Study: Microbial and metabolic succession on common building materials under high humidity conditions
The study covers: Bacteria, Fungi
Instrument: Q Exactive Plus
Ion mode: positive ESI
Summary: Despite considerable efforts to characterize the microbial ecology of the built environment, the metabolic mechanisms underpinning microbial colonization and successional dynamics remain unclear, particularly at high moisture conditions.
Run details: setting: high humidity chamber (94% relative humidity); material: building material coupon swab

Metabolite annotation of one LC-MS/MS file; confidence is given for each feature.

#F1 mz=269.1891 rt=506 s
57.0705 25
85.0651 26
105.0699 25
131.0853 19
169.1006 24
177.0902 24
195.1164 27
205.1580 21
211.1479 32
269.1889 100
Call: Composition C19H25O+; not identified further. (p = 0.99).
Fragment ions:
  57.0705: C4H9+
  85.0651: C5H9O+
  105.0699: C8H9+
  131.0853: C10H11+
  169.1006: C13H13+
  195.1164: C15H15+
  205.1580: C14H21O+
  211.1479: C16H19+
  269.1889: precursor

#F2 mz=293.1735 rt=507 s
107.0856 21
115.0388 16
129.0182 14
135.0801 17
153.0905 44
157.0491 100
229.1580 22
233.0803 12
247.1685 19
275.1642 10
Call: Composition C17H25O4+; not identified further. (p = 0.99).
Fragment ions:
  107.0856: C8H11+
  115.0388: C5H7O3+
  129.0182: C5H5O4+
  135.0801: C9H11O+
  153.0905: C9H13O2+
  157.0491: C7H9O4+
  229.1580: C16H21O+
  247.1685: C16H23O2+
  275.1642: C17H23O3+

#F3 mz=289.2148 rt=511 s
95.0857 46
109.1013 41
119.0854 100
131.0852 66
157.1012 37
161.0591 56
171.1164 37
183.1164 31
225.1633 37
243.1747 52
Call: Composition C19H29O2+; not identified further. (p = 1.00).
Fragment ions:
  95.0857: C7H11+
  109.1013: C8H13+
  119.0854: C9H11+
  131.0852: C10H11+
  157.1012: C12H13+
  161.0591: C10H9O2+
  171.1164: C13H15+
  225.1633: C17H21+
  243.1747: C17H23O+

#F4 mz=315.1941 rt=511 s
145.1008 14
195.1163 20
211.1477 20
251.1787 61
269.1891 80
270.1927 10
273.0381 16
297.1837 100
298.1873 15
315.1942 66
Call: Composition C20H27O3+; not identified further. Likely class: Prenol lipids. (p = 1.00).
Fragment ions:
  145.1008: C11H13+
  195.1163: C15H15+
  211.1477: C16H19+
  251.1787: C19H23+
  269.1891: C19H25O+
  297.1837: C20H25O2+
  315.1942: precursor

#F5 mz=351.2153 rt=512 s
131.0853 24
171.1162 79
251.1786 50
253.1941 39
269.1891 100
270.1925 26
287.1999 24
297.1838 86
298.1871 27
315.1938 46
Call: Likely formula C20H30O5 ([M+H]+, ion C20H31O5+). (p = 0.98).
Fragment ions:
  131.0853: C10H11+
  171.1162: C13H15+
  251.1786: C19H23+
  253.1941: C19H25+
  269.1891: C19H25O+
  287.1999: C19H27O2+
  297.1838: C20H25O2+
  315.1938: C20H27O3+

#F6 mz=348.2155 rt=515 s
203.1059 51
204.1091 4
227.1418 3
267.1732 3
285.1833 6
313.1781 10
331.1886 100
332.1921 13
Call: Likely formula C20H26O4 ([M+NH4]+, ion C20H30NO4+). Likely class: Prenol lipids. (p = 0.99).
Fragment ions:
  203.1059: C13H15O2+
  285.1833: C19H25O2+
  313.1781: C20H25O3+
  331.1886: C20H27O4+
Possible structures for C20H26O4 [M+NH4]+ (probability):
  17% 15-Hydroxy-7-oxodehydroabietic acid, CC(C)(O)c1ccc2c(c1)C(=O)CC1C(C)(C(=O)O)CCCC21C
  83% something else

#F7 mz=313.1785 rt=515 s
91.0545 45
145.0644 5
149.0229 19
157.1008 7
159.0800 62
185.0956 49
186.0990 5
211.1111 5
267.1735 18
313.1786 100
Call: Composition C20H25O3+; not identified further. (p = 1.00).
Fragment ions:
  91.0545: C7H7+
  145.0644: C10H9O+
  149.0229: C8H5O3+
  157.1008: C12H13+
  159.0800: C11H11O+
  185.0956: C13H13O+
  211.1111: C15H15O+
  267.1735: C19H23O+
  313.1786: precursor

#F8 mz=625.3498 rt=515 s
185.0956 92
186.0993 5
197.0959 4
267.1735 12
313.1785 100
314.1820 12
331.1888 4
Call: Composition C40H49O6+; not identified further. (p = 0.97).
Fragment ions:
  185.0956: C13H13O+
  267.1735: C19H23O+
  313.1785: C20H25O3+
  331.1888: C20H27O4+

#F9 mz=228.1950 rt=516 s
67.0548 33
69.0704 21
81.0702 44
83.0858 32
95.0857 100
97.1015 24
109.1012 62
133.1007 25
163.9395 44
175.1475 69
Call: Composition C13H26NO2+; not identified further. Likely class: Fatty Acyls. (p = 1.00).
Fragment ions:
  67.0548: C5H7+
  69.0704: C5H9+
  81.0702: C6H9+
  83.0858: C6H11+
  95.0857: C7H11+
  97.1015: C7H13+
  109.1012: C8H13+
  133.1007: C10H13+
  175.1475: C13H19+

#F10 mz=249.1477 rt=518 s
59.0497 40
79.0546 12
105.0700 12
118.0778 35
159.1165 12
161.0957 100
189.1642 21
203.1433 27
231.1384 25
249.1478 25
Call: Composition C15H21O3+; not identified further. (p = 1.00).
Fragment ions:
  59.0497: C3H7O+
  79.0546: C6H7+
  105.0700: C8H9+
  118.0778: C9H10+•
  159.1165: C12H15+
  161.0957: C11H13O+
  203.1433: C14H19O+
  231.1384: C15H19O2+
  249.1478: precursor

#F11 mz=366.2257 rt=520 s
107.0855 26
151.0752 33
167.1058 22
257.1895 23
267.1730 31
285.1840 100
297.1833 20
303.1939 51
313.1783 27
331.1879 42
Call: Likely formula C20H28O5 ([M+NH4]+, ion C20H32NO5+). (p = 0.94).
Fragment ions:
  107.0855: C8H11+
  151.0752: C9H11O2+
  167.1058: C10H15O2+
  257.1895: C18H25O+
  267.1730: C19H23O+
  285.1840: C19H25O2+
  303.1939: C19H27O3+
  313.1783: C20H25O3+

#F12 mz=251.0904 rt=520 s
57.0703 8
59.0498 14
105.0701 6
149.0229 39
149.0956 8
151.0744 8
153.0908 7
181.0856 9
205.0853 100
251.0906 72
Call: Likely formula C13H14O5 ([M+H]+, ion C13H15O5+). (p = 0.91).
Fragment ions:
  57.0703: C4H9+
  59.0498: C3H7O+
  105.0701: C8H9+
  149.0229: C8H5O3+
  149.0956: C10H13O+
  151.0744: C9H11O2+
  153.0908: C9H13O2+
  181.0856: C10H13O3+
  205.0853: C12H13O3+
  251.0906: precursor

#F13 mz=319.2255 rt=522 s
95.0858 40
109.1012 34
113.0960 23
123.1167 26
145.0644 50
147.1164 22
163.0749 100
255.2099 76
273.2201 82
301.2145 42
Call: Composition C20H31O3+; not identified further. (p = 1.00).
Fragment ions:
  95.0858: C7H11+
  109.1012: C8H13+
  113.0960: C7H13O+
  123.1167: C9H15+
  145.0644: C10H9O+
  147.1164: C11H15+
  163.0749: C10H11O2+
  255.2099: C19H27+
  273.2201: C19H29O+
  301.2145: C20H29O2+

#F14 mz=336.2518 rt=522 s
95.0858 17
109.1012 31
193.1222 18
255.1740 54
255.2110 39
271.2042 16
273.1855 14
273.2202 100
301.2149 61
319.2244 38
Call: Composition C20H34NO3+; not identified further. (p = 1.00).
Fragment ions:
  95.0858: C7H11+
  109.1012: C8H13+
  193.1222: C12H17O2+
  255.1740: C18H23O+
  255.2110: C19H27+
  271.2042: C19H27O+
  273.1855: C18H25O2+
  273.2202: C19H29O+
  301.2149: C20H29O2+

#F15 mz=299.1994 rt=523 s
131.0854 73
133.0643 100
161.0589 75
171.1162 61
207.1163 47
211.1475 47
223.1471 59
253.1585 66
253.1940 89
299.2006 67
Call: Composition C20H27O2+; not identified further. (p = 1.00).
Fragment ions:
  131.0854: C10H11+
  133.0643: C9H9O+
  161.0589: C10H9O2+
  171.1162: C13H15+
  211.1475: C16H19+
  223.1471: C17H19+
  253.1585: C18H21O+
  253.1940: C19H25+
  299.2006: precursor

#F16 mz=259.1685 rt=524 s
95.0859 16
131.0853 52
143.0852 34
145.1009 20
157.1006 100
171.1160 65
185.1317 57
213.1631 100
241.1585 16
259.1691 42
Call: Composition C17H23O2+; not identified further. (p = 1.00).
Fragment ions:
  95.0859: C7H11+
  131.0853: C10H11+
  143.0852: C11H11+
  145.1009: C11H13+
  157.1006: C12H13+
  171.1160: C13H15+
  185.1317: C14H17+
  213.1631: C16H21+
  241.1585: C17H21O+
  259.1691: precursor

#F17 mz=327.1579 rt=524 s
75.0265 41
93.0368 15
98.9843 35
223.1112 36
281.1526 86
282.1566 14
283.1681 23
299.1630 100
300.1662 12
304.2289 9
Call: Composition C20H23O4+; not identified further. (p = 0.99).
Fragment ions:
  223.1112: C16H15O+
  281.1526: C19H21O2+
  283.1681: C19H23O2+
  299.1630: C19H23O3+
Possible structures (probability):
  32% CC12CCCC3(C)C1=C(OC2=O)C(=O)c1cc(C(C)(C)O)ccc13 as [M+H]+
  5% Cc1cc(=O)c(C)c2c3c1CC1C4CC(C)C(CC2)(C(=O)O4)C31O as [M+H]+
  5% Cc1c2c3c(cc(=O)c1C)CCC14C(=O)OC(CC1C)C(C2)C34O as [M+H]+
  4% CC1(C(=O)O)CCCC2(C)C1=C(O)C(=O)c1cc(C(C)(C)O)ccc12 as [M+H-H2O]+
  54% something else

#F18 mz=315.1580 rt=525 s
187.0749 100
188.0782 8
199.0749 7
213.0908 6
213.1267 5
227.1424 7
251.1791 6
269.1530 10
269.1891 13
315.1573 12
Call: Composition C19H23O4+; not identified further. (p = 0.98).
Fragment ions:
  187.0749: C12H11O2+
  199.0749: C13H11O2+
  213.0908: C14H13O2+
  213.1267: C15H17O+
  227.1424: C16H19O+
  269.1530: C18H21O2+
  315.1573: precursor

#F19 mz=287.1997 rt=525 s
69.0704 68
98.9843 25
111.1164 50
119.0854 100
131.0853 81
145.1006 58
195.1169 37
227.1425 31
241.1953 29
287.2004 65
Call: Composition C19H27O2+; not identified further. (p = 0.99).
Fragment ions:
  69.0704: C5H9+
  111.1164: C8H15+
  119.0854: C9H11+
  131.0853: C10H11+
  145.1006: C11H13+
  227.1425: C16H19O+
  241.1953: C18H25+
  287.2004: precursor

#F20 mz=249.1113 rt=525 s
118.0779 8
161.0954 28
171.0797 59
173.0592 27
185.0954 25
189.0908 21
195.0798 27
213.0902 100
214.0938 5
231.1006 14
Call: Likely formula C14H16O4 ([M+H]+, ion C14H17O4+). Likely class: Benzopyrans. (p = 0.98).
Fragment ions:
  161.0954: C11H13O+
  171.0797: C12H11O+
  173.0592: C11H9O2+
  185.0954: C13H13O+
  189.0908: C12H13O2+
  195.0798: C14H11O+
  213.0902: C14H13O2+
  231.1006: C14H15O3+
Possible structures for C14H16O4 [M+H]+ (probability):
  30% 8-hydroxy-3-(4-oxopentyl)-3,4-dihydroisochromen-1-one, CC(=O)CCCC1Cc2cccc(O)c2C(=O)O1
  70% something else
